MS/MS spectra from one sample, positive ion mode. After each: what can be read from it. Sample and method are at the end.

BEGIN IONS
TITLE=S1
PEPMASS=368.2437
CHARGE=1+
81.0702 37 C6H9+
86.0602 100
93.0699 34 C7H9+
95.0857 41 C7H11+
107.0855 39 C8H11+
173.1325 48 C13H17+
261.1852 29 C17H25O2+
277.1800 61 C17H25O3+ (loss of C3H9NO2)
291.1955 29 C18H27O3+ (loss of C2H7NO2)
333.2055 54 C20H29O4+ (loss of H2O + NH3)
END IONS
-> Composition C20H34NO5+; not identified further. Observed at 9.8 min.

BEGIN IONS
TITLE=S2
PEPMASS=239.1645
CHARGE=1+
85.0650 30 C5H9O+
95.0493 100 C6H7O+
99.0442 47 C5H7O2+
109.0649 26 C7H9O+
111.0805 27 C7H11O+
139.0755 66 C8H11O2+
151.0756 20 C9H11O2+ (loss of C5H12O)
175.1120 20 C12H15O+ (loss of C2H8O2)
207.1383 43 C13H19O2+ (loss of CH4O)
239.1647 26 precursor
END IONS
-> Composition C14H23O3+; not identified further. Observed at 9.8 min.

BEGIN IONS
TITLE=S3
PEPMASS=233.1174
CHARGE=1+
149.0599 100 C9H9O2+ (loss of C5H8O)
151.0755 22 C9H11O2+ (loss of C5H6O)
159.0806 19 C11H11O+ (loss of C3H6O2)
173.0968 39 C12H13O+ (loss of C2H4O2)
175.0754 17 C11H11O2+ (loss of C3H6O)
187.1121 27 C13H15O+ (loss of CH2O2)
201.0915 21 C13H13O2+ (loss of CH4O)
205.1226 75 C13H17O2+ (loss of CO)
215.1076 29 C14H15O2+ (loss of H2O)
233.1173 84 precursor
END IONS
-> Composition C14H17O3+; not identified further. Likely class: Organooxygen compounds. Observed at 9.6 min.

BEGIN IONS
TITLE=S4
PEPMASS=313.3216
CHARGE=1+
81.0701 5 C6H9+
95.0858 6 C7H11+
109.1013 10 C8H13+
123.1170 4 C9H15+
142.1593 40 C9H20N+
172.1698 54 C10H22NO+
268.2638 15 C17H34NO+ (loss of C2H7N)
295.1696 6
299.1312 4
313.3217 100 precursor
END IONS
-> Ion C19H41N2O+, likely [M+H]+ of C19H40N2O; structure open. Observed at 9.6 min.

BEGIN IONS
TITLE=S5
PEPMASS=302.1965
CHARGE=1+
111.0806 14 C7H11O+
167.1069 52 C10H15O2+
169.0862 37 C9H13O3+
179.1434 23 C12H19O+
197.1537 22 C12H21O2+
207.1382 19 C13H19O2+ (loss of C2H9NO3)
211.1331 43 C12H19O3+ (loss of C3H9NO2)
225.1487 61 C13H21O3+ (loss of C2H7NO2)
253.1438 100 C14H21O4+ (loss of CH7NO)
267.1593 55 C15H23O4+ (loss of H2O + NH3)
END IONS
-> Composition C15H28NO5+; not identified further. Observed at 9.9 min.

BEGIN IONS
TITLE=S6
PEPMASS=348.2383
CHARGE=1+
101.0598 22 C5H9O2+
111.0442 100 C6H7O2+
115.0755 31 C6H11O2+
129.0547 41 C6H9O3+
135.1170 22 C10H15+
143.0705 51 C7H11O3+
153.1276 39 C10H17O+
161.0811 41 C7H13O4+
185.1538 19 C11H21O2+
281.1752 20 C16H25O4+ (loss of CH9NO2)
END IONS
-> Ion C17H34NO6+, likely [M+NH4]+ of C17H30O6; structure open. Likely class: Fatty Acyls. Observed at 9.6 min.

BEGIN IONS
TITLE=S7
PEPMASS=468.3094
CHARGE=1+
86.0967 20 C5H12N+
95.0857 6 C7H11+
104.1071 90 C5H14NO+
125.0001 8 C2H6O4P+
184.0736 100 C5H15NO4P+
314.2776 8
419.2130 7
433.2260 5
450.2998 11
468.3101 22 precursor
END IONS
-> Level 3: LPC 14:0 | C22H46NO7P | [M+H]+. Observed at 9.5 min.

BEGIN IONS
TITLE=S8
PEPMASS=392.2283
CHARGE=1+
83.0494 7 C5H7O+
111.0442 47 C6H7O2+
115.0755 25 C6H11O2+
129.0548 17 C6H9O3+
143.0706 54 C7H11O3+
149.0236 67 C8H5O3+
150.0270 31
161.0812 37 C7H13O4+
183.1018 9 C10H15O3+
215.1282 100 C11H19O4+
END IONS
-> Ion C18H34NO8+, likely [M+NH4]+ of C18H30O8; structure open. Observed at 9.4 min.

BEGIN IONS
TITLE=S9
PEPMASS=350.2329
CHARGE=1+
109.1013 100 C8H13+
121.1014 34 C9H13+
163.1120 46 C11H15O+
207.1016 65 C12H15O3+
225.1126 30 C12H17O4+
287.2008 35 C19H27O2+ (loss of CH5NO2)
297.1850 33 C20H25O2+ (loss of 2 H2O + NH3)
312.3091 34
315.1956 54 C20H27O3+ (loss of H2O + NH3)
333.2063 55 C20H29O4+ (loss of NH3)
END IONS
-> Composition C20H32NO4+; not identified further. Observed at 9.1 min.

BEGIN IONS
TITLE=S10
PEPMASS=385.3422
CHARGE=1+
102.0555 3
116.0707 72 C5H10NO2+
214.1804 100 C12H24NO2+
325.3219 8 C20H41N2O+ (loss of C2H4O2)
385.3427 46 precursor
END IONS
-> Ion C22H45N2O3+, likely [M+H]+ of C22H44N2O3; structure open. Likely class: Organonitrogen compounds. Observed at 9.1 min.

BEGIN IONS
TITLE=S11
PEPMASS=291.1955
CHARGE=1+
133.1013 8 C10H13+
175.1120 14 C12H15O+
203.1433 10 C14H19O+ (loss of C4H8O2)
211.1482 8 C16H19+ (loss of C2H8O3)
213.1639 10 C16H21+ (loss of C2H6O3)
229.1589 16 C16H21O+ (loss of C2H6O2)
231.1746 30 C16H23O+ (loss of C2H4O2)
255.1745 15 C18H23O+ (loss of 2 H2O)
273.1852 100 C18H25O2+ (loss of H2O)
291.1955 39 precursor
END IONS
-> Ion C18H27O3+, likely [M+H]+ of C18H26O3; structure open. Observed at 9.0 min.

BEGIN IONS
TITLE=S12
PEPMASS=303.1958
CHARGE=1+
183.1169 9 C14H15+
191.1069 12 C12H15O2+
205.1226 15 C13H17O2+ (loss of C6H10O)
219.1383 100 C14H19O2+ (loss of C5H8O)
227.1433 15 C16H19O+ (loss of C3H8O2)
243.1386 16 C16H19O2+ (loss of C3H8O)
271.1332 15
285.1489 8
285.1853 12 C19H25O2+ (loss of H2O)
303.1956 30 precursor
END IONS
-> Composition C19H27O3+; not identified further. Observed at 9.9 min.

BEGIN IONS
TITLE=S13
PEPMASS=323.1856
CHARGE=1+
203.1065 3 C13H15O2+
207.1018 5 C12H15O3+
231.1383 5 C15H19O2+ (loss of C3H8O3)
239.1279 10 C13H19O4+ (loss of C5H8O)
245.1541 11 C16H21O2+ (loss of C2H6O3)
249.1120 9 C14H17O4+ (loss of C4H10O)
267.1787 3
291.1598 39 C17H23O4+ (loss of CH4O)
305.1758 32 C18H25O4+ (loss of H2O)
323.1860 100 precursor
END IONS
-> Ion C18H27O5+, likely [M+H]+ of C18H26O5; structure open. Observed at 10.0 min.

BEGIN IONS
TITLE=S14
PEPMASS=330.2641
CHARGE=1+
81.0701 20 C6H9+
95.0858 23 C7H11+
99.0806 100 C6H11O+
109.1012 26 C8H13+
121.1010 15 C9H13+
135.1169 19 C10H15+
197.1534 34 C12H21O2+
217.1954 15 C16H25+
277.2164 74 C18H29O2+ (loss of 2 H2O + NH3)
295.2271 89 C18H31O3+ (loss of H2O + NH3)
END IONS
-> Composition C18H36NO4+; not identified further. Observed at 10.0 min.

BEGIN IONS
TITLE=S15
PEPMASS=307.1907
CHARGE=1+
121.1013 27 C9H13+
149.0601 11 C9H9O2+
167.0705 100 C9H11O3+
203.1442 10 C14H19O+
243.1748 12 C17H23O+ (loss of CH2O2 + H2O)
247.1697 10 C16H23O2+ (loss of C2H4O2)
261.1852 19 C17H25O2+ (loss of CH2O2)
271.1692 11 C18H23O2+ (loss of 2 H2O)
289.1802 65 C18H25O3+ (loss of H2O)
307.1910 36 precursor
END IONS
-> Composition C18H27O4+; not identified further. Observed at 9.6 min.

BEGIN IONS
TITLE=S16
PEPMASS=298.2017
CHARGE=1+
109.1015 4
137.0963 100 C9H13O+
141.0545 6 C7H9O3+
179.1070 22 C11H15O2+
197.1168 9 C11H17O3+
221.1535 3
239.2371 6
253.1800 10 C15H25O3+ (loss of CH3NO)
263.1642 5 C16H23O3+ (loss of H2O + NH3)
281.1756 6 C16H25O4+ (loss of NH3)
END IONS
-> Composition C16H28NO4+; not identified further. Observed at 9.7 min.

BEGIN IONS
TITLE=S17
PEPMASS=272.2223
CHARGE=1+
81.0702 7 C6H9+
95.0857 11 C7H11+
121.1013 10 C9H13+
135.1170 4 C10H15+
177.1640 14 C13H21+ (loss of C2H9NO3)
187.1485 5 C14H19+ (loss of CH11NO3)
194.1906 19 C13H24N+ (loss of C2H6O3)
195.1747 8 C13H23O+ (loss of C2H7NO2)
222.1855 10 C14H24NO+ (loss of CH6O2)
240.1961 100 C14H26NO2+ (loss of CH4O)
END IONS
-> Composition C15H30NO3+; not identified further. Observed at 9.5 min.

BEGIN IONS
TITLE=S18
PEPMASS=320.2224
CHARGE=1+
85.0650 4
95.0492 10 C6H7O+
159.1170 3
183.1170 6
201.1275 18 C14H17O+
205.1226 8 C13H17O2+
219.1383 100 C14H19O2+
236.1648 19 C14H22NO2+ (loss of C5H8O)
303.1955 10 C19H27O3+ (loss of NH3)
320.2226 6 precursor
END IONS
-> Composition C19H30NO3+; not identified further. Observed at 9.7 min.

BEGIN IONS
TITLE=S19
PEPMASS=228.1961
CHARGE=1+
81.0701 42 C6H9+
83.0857 37 C6H11+
95.0856 100 C7H11+
97.1013 30 C7H13+
109.1013 66 C8H13+
119.0857 21 C9H11+
133.1013 26 C10H13+ (loss of C3H13NO2)
175.1483 85 C13H19+ (loss of 2 H2O + NH3)
193.1588 37 C13H21O+ (loss of H2O + NH3)
228.1961 17 precursor
END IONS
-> Composition C13H26NO2+; not identified further. Likely class: Fatty Acyls. Observed at 9.2 min.

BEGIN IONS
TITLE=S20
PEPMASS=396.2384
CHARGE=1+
287.1281 86
301.1801 60 C19H25O3+ (loss of C2H9NO3)
319.1542 100 C18H23O5+ (loss of C3H11NO)
329.1754 77 C20H25O4+ (loss of CH9NO2)
333.1696 45 C19H25O5+ (loss of C2H9NO)
347.1484 44
347.1863 68 C20H27O5+ (loss of CH7NO)
361.2014 84 C21H29O5+ (loss of H2O + NH3)
379.1691 47
379.2175 59
END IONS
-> Ion C21H34NO6+, likely [M+NH4]+ of C21H30O6; structure open. Observed at 9.3 min.

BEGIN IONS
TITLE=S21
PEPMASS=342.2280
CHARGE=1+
149.0963 34 C10H13O+
191.1069 20
229.1590 52 C16H21O+
247.1695 33 C16H23O2+ (loss of C2H9NO3)
257.1538 25 C17H21O2+ (loss of CH11NO3)
275.1644 94 C17H23O3+ (loss of CH9NO2)
279.1958 100 C17H27O3+ (loss of CH5NO2)
293.1750 66 C17H25O4+ (loss of CH7NO)
311.1856 21 C17H27O5+ (loss of CH5N)
325.2013 50 C18H29O5+ (loss of NH3)
END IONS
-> Ion C18H32NO5+, likely [M+NH4]+ of C18H28O5; structure open. Observed at 9.9 min.

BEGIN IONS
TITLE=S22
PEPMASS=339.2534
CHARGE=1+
81.0701 10 C6H9+
95.0856 10 C7H11+
107.0857 9 C8H11+
109.0648 12 C7H9O+
165.1276 28 C11H17O+
261.2215 16 C18H29O+ (loss of C2H6O3)
265.1804 7 C16H25O3+ (loss of C4H10O)
289.2163 83 C19H29O2+ (loss of CH6O2)
307.2274 10 C19H31O3+ (loss of CH4O)
321.2427 100 C20H33O3+ (loss of H2O)
END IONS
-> Ion C20H35O4+, likely [M+H]+ of C20H34O4; structure open. Observed at 9.9 min.

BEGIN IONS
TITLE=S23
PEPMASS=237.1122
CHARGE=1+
83.0494 4 C5H7O+
111.0442 18 C6H7O2+
125.0599 5 C7H9O2+
153.0549 18 C8H9O3+ (loss of C5H8O)
163.1119 5 C11H15O+ (loss of C2H2O3)
181.0499 7 C9H9O4+ (loss of C4H8)
181.1224 10 C11H17O2+ (loss of C2O2)
191.1069 16 C12H15O2+ (loss of CH2O2)
209.1175 100 C12H17O3+ (loss of CO)
237.1111 14 precursor
END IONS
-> Composition C13H17O4+; not identified further. Observed at 10.0 min.

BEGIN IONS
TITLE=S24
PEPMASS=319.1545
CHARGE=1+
113.0599 58 C6H9O2+
114.0632 35
171.1169 15 C13H15+
199.1121 23 C14H15O+
213.1276 27 C15H17O+
227.1072 22 C15H15O2+ (loss of C3H8O3)
241.1225 19 C16H17O2+ (loss of C2H6O3)
259.1332 19 C16H19O3+ (loss of C2H4O2)
287.1282 100 C17H19O4+ (loss of CH4O)
305.1385 36 C17H21O5+ (loss of CH2)
END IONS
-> Composition C18H23O5+; not identified further. Observed at 9.3 min.

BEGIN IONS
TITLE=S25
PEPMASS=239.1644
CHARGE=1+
85.1014 38 C6H13+
95.0856 6 C7H11+
109.0650 58 C7H9O+
111.0442 22 C6H7O2+
113.0962 44 C7H13O+
127.0755 6 C7H11O2+
181.1225 12 C11H17O2+ (loss of C3H6O)
193.1590 6 C13H21O+ (loss of CH2O2)
197.1538 21 C12H21O2+ (loss of C2H2O)
239.1644 100 precursor
END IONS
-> Composition C14H23O3+; not identified further. Observed at 9.4 min.

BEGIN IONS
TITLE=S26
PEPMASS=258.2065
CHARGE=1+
81.0701 8 C6H9+
95.0856 8 C7H11+
107.0857 8 C8H11+
163.1483 21 C12H19+ (loss of C2H9NO3)
173.1327 8 C13H17+ (loss of CH11NO3)
180.1749 22 C12H22N+ (loss of C2H6O3)
181.1587 9 C12H21O+ (loss of C2H7NO2)
208.1696 12 C13H22NO+ (loss of CH6O2)
223.1692 10 C14H23O2+ (loss of H2O + NH3)
226.1804 100 C13H24NO2+ (loss of CH4O)
END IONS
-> Composition C14H28NO3+; not identified further. Likely class: Fatty Acyls. Observed at 9.0 min.

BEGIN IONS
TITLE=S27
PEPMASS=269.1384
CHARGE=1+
111.0442 8 C6H7O2+
115.0391 5 C5H7O3+
153.0548 12 C8H9O3+
181.0497 6 C9H9O4+ (loss of C5H12O)
181.1224 4 C11H17O2+ (loss of C3H4O3)
191.1068 7 C12H15O2+ (loss of C2H6O3)
209.1174 100 C12H17O3+ (loss of C2H4O2)
213.1122 4
219.1018 3
237.1124 44 C13H17O4+ (loss of CH4O)
END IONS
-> Composition C14H21O5+; not identified further. Observed at 10.0 min.

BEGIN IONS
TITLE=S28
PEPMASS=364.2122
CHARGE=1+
120.0810 100 C8H10N+
121.0650 21 C8H9O+
125.0964 17 C8H13O+
163.0755 22 C10H11O2+
180.1022 67 C10H14NO2+
301.1800 16 C19H25O3+ (loss of CH5NO2)
315.1598 17 C19H23O4+ (loss of CH7NO)
329.1758 15 C20H25O4+ (loss of H2O + NH3)
332.1869 16 C19H26NO4+ (loss of CH4O)
347.1857 35 C20H27O5+ (loss of NH3)
END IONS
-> Composition C20H30NO5+; not identified further. Likely class: Carboxylic acids and derivatives. Observed at 9.3 min.

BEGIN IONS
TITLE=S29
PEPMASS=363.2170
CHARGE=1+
149.0966 10 C10H13O+
161.0963 9 C11H13O+
278.2198 16
285.1850 31 C19H25O2+ (loss of C2H6O3)
296.2306 17
303.1955 11 C19H27O3+ (loss of C2H4O2)
310.2460 12
331.1905 100 C20H27O4+ (loss of CH4O)
345.2065 59 C21H29O4+ (loss of H2O)
363.2177 15 precursor
END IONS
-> Composition C21H31O5+; not identified further. Observed at 9.5 min.

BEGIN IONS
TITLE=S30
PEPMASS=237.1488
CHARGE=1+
127.0756 12
135.0808 8 C9H11O+
153.0912 38 C9H13O2+ (loss of C5H8O)
163.0758 6 C10H11O2+ (loss of C4H10O)
173.1329 11 C13H17+ (loss of CH2O2 + H2O)
175.1485 9 C13H19+ (loss of CH2O3)
191.1431 10 C13H19O+ (loss of CH2O2)
209.1538 18 C13H21O2+ (loss of CO)
219.1382 25 C14H19O2+ (loss of H2O)
237.1487 100 precursor
END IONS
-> Level 3: related to the [M+H]+ ion of Terrecyclic Acid, C=C1C(=O)CC2C3CCC(C(=O)O)C12CC3(C)C, with -C (-12.0000 Da). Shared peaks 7, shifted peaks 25. So [M+H]+ of C14H20O3. The link is tentative. Observed at 9.9 min.

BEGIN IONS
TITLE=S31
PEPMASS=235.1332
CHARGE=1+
83.0492 29 C5H7O+
123.0442 73 C7H7O2+
125.0598 30 C7H9O2+
133.1017 43 C10H13+
147.0805 29 C10H11O+ (loss of C4H8O2)
161.1323 37 C12H17+ (loss of C2H2O3)
179.0700 33 C10H11O3+ (loss of C4H8)
189.1640 35
217.1222 29 C14H17O2+ (loss of H2O)
235.1330 100 precursor
END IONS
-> Composition C14H19O3+; not identified further. May be an in-source fragment. Observed at 9.9 min.

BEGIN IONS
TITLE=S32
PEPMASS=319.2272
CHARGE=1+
107.0858 30 C8H11+
109.1013 29 C8H13+
121.1014 28 C9H13+
233.1539 82 C15H21O2+ (loss of C5H10O)
245.1534 42 C16H21O2+ (loss of C4H10O)
256.1626 37
261.1853 100 C17H25O2+ (loss of C3H6O)
287.1646 28
301.2164 26 C20H29O2+ (loss of H2O)
319.2277 30 precursor
END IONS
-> Composition C20H31O3+; not identified further. Observed at 9.8 min.

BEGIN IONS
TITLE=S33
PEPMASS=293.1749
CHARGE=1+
153.0549 12 C8H9O3+
181.0500 24 C9H9O4+
191.1069 26 C12H15O2+
209.1175 67 C12H17O3+ (loss of C5H8O)
219.1021 16 C13H15O3+ (loss of C4H10O)
237.1124 100 C13H17O4+ (loss of C4H8)
247.1696 11 C16H23O2+ (loss of CH2O2)
261.1121 15
275.1646 17 C17H23O3+ (loss of H2O)
293.1750 27 precursor
END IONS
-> Composition C17H25O4+; not identified further. Observed at 9.2 min.

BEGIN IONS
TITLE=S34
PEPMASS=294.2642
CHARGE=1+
85.1014 17 C6H13+
89.0599 100
107.0704 5 C4H11O3+
133.0861 28
151.0967 86 C6H15O4+
221.1175 5
248.2011 9
277.2381 29 C15H33O4+ (loss of NH3)
END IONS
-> Ion C15H36NO4+, likely [M+NH4]+ of C15H32O4; structure open. Likely class: Organooxygen compounds. Observed at 9.9 min.
Chance of each structure for C15H32O4 [M+NH4]+: 2-[2-(2-nonoxyethoxy)ethoxy]ethanol, CCCCCCCCCOCCOCCOCCO (45%); 2-[2-[2-(7-methyloctoxy)ethoxy]ethoxy]ethanol, CC(C)CCCCCCOCCOCCOCCO (4%); not listed (51%)

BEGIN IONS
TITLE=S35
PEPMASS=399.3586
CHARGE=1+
116.0707 4 C5H10NO2+
130.0864 69 C6H12NO2+
228.1961 100 C13H26NO2+
325.3216 4
399.3586 39 precursor
END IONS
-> Ion C23H47N2O3+, likely [M+H]+ of C23H46N2O3; structure open. Likely class: Carboxylic acids and derivatives. Observed at 9.6 min.

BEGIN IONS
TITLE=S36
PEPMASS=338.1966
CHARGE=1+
91.0543 28 C7H7+
129.0549 39 C6H9O3+
149.0964 34 C10H13O+
275.1645 57 C17H23O3+ (loss of CH5NO2)
302.2842 45
303.1595 51 C18H23O4+ (loss of H2O + NH3)
303.1959 32
321.1700 100 C18H25O5+ (loss of NH3)
321.2064 33
338.2012 26
END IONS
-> Composition C18H28NO5+; not identified further. Observed at 9.5 min.

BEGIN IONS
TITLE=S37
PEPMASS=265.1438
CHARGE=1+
121.0285 7 C7H5O2+
143.0705 4
149.0600 78 C9H9O2+
205.1226 86 C13H17O2+ (loss of C2H4O2)
233.1175 100 C14H17O3+ (loss of CH4O)
END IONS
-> Composition C15H21O4+; not identified further. Likely class: Organooxygen compounds. Observed at 9.6 min.

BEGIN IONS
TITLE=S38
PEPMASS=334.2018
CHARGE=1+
105.0336 8 C7H5O+
105.0700 5 C8H9+
143.0341 8 C6H7O4+
175.1484 5 C13H19+
227.1799 4 C17H23+
243.1748 7 C17H23O+ (loss of C2H5NO3)
271.1696 14 C18H23O2+ (loss of CH5NO2)
299.1647 12 C19H23O3+ (loss of H2O + NH3)
317.1754 100 C19H25O4+ (loss of NH3)
334.2035 4 precursor
END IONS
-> Ion C19H28NO4+, likely [M+NH4]+ of C19H24O4; structure open. Observed at 9.4 min.

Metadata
Source given for the study: Ocean Environmental Samples
Instrument: Q Exactive
Study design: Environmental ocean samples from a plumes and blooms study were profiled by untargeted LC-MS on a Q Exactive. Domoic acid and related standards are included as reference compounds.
This injection: method: Q Exactive LC-MS
Data set: 220420 PlumesBlooms EnvMetabOrbi
